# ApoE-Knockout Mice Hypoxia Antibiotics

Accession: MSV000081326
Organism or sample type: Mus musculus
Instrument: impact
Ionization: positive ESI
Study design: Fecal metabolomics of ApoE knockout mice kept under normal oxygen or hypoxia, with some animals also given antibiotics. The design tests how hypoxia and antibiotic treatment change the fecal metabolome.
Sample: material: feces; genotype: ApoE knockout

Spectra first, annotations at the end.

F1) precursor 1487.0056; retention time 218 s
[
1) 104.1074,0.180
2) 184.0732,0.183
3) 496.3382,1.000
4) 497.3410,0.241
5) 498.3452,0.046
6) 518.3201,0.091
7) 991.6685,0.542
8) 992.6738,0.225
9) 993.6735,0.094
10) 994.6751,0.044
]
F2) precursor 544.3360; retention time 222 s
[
1) 104.1077,0.155 C5H14NO+
2) 124.9977,0.090
3) 146.9825,0.693 C2H5NaO4P+
4) 184.0743,1.000
5) 265.2520,0.074
6) 339.2894,0.316
7) 340.2919,0.136
8) 485.2642,0.388 C23H43NaO7P+
9) 486.2656,0.111
10) 544.3359,0.160 C26H52NNaO7P+ (precursor)
]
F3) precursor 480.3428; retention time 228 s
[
1) 86.0970,0.217 C5H12N+
2) 104.1068,0.724 C5H14NO+
3) 125.0013,0.287 C2H6O4P+
4) 165.0905,0.213
5) 166.0618,0.124 C5H13NO3P+
6) 181.0277,0.149
7) 184.0732,1.000 C5H15NO4P+
8) 240.1001,0.277 C8H19NO5P+
9) 339.2915,0.186 C21H39O3+
10) 480.3436,0.251 C24H51NO6P+ (precursor)
]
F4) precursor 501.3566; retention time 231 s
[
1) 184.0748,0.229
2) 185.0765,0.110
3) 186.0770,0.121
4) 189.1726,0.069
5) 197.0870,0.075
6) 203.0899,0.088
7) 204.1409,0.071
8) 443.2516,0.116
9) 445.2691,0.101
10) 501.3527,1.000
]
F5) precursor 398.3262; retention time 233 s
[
1) 85.0285,1.000 C4H5O2+
2) 86.0310,0.104
3) 87.0347,0.076
4) 109.1008,0.078 C8H13+
5) 121.1022,0.143 C9H13+
6) 144.1014,0.269 C7H14NO2+
7) 145.1073,0.110
8) 219.2113,0.105 C16H27+
9) 339.2541,0.167 C20H35O4+
10) 398.3234,0.532 C23H44NO4+ (precursor)
]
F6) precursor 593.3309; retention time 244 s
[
1) 180.1027,0.516 C10H14NO2+
2) 181.1059,0.063
3) 184.0738,0.045
4) 299.1364,0.055 C12H19N4O5+
5) 301.1553,1.000 C17H21N2O3+
6) 302.1571,0.180
7) 303.1675,0.062 C12H23N4O5+
8) 305.1824,0.035
9) 466.2318,0.061 C26H32N3O5+
10) 467.2332,0.052
]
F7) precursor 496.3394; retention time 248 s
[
1) 86.0981,0.057 C5H12N+
2) 104.1084,0.182 C5H14NO+
3) 124.9997,0.027
4) 165.0927,0.036
5) 181.0263,0.031
6) 184.0743,1.000 C5H15NO4P+
7) 185.0774,0.048
8) 313.2736,0.052 C19H37O3+
9) 478.3338,0.044 C24H49NO6P+
10) 496.3427,0.106 C24H51NO7P+ (precursor)
]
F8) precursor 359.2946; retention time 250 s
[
1) 95.0849,0.302 C7H11+
2) 107.0857,0.344 C8H11+
3) 109.1007,0.421 C8H13+
4) 121.1014,0.651 C9H13+
5) 133.1009,0.313 C10H13+
6) 135.1171,1.000 C10H15+
7) 147.1182,0.301 C11H15+
8) 149.1329,0.875 C11H17+
9) 163.1491,0.448 C12H19+
10) 177.1280,0.271 C12H17O+
]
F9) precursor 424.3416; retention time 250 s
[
1) 85.0286,0.568 C4H5O2+
2) 95.0876,0.100
3) 97.0988,0.094
4) 107.0858,0.147 C8H11+
5) 109.0995,0.097
6) 111.1194,0.103
7) 133.1020,0.101 C10H13+
8) 144.1035,0.529 C7H14NO2+
9) 245.2232,0.118
10) 424.3419,1.000 C25H46NO4+ (precursor)
]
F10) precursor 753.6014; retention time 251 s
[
1) 135.1176,0.110 C10H15+
2) 149.1332,0.168 C11H17+
3) 163.1498,0.132 C12H19+
4) 195.1387,0.140 C12H19O2+
5) 249.1858,0.139 C16H25O2+
6) 263.2022,0.117 C17H27O2+
7) 323.2732,0.173 C24H35+
8) 341.2835,0.218 C24H37O+
9) 359.2944,1.000 C24H39O2+
10) 360.2986,0.280
]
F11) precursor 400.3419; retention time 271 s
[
1) 85.0280,1.000 C4H5O2+
2) 86.0309,0.069
3) 95.0847,0.155 C7H11+
4) 107.0857,0.066 C8H11+
5) 144.1029,0.260 C7H14NO2+
6) 174.9917,0.050
7) 189.1640,0.053 C14H21+
8) 191.0010,0.055
9) 341.2675,0.229 C20H37O4+
10) 400.3406,0.872 C23H46NO4+ (precursor)
]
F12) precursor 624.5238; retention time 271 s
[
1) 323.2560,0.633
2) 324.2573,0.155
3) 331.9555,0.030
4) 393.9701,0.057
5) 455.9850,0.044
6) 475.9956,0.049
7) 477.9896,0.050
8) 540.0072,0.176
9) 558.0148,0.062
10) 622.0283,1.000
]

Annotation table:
F1 (1487.0056): Unassigned.
F2 (544.3360): Ion formula C26H52NNaO7P+; adduct and structure open. Likely class: Glycerophospholipids. (p = 0.95)
F3 (480.3428): C24H50NO6P, [M+H]+: LPC O-16:1 or an isomer (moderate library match). Belongs to ether lysophosphatidylcholine.
F4 (501.3566): Unassigned.
F5 (398.3262): Lipid: CAR 16:1 (C23H43NO4, [M+H]+).
F6 (593.3309): Ion C33H45N4O6+, likely [M+H]+ of C33H44N4O6; structure open. Likely class: Tetrapyrroles and derivatives. (p = 0.96).
Chance of each structure for C33H44N4O6 [M+H]+: Urobilinogen, CCC1=C(C)C(Cc2[nH]c(Cc3[nH]c(CC4NC(=O)C(C)=C4CC)c(C)c3CCC(=O)O)c(CCC(=O)O)c2C)NC1=O: 45%; something else: 55%
F7 (496.3394): LPC 16:0, C24H50NO7P, [M+H]+; lysophosphatidylcholine by its class-specific fragments.
F8 (359.2946): Ion formula C24H39O2+; adduct and structure open. Likely class: Steroids and steroid derivatives.
F9 (424.3416): Ion formula C25H46NO4+; adduct and structure open. (p = 0.91)
F10 (753.6014): Ion formula C48H81O6+; adduct and structure open. Likely class: Steroids and steroid derivatives. (p = 1.00)
F11 (400.3419): Level 3: CAR 16:0 | C23H45NO4 | [M+H]+.
F12 (624.5238): Not annotated.
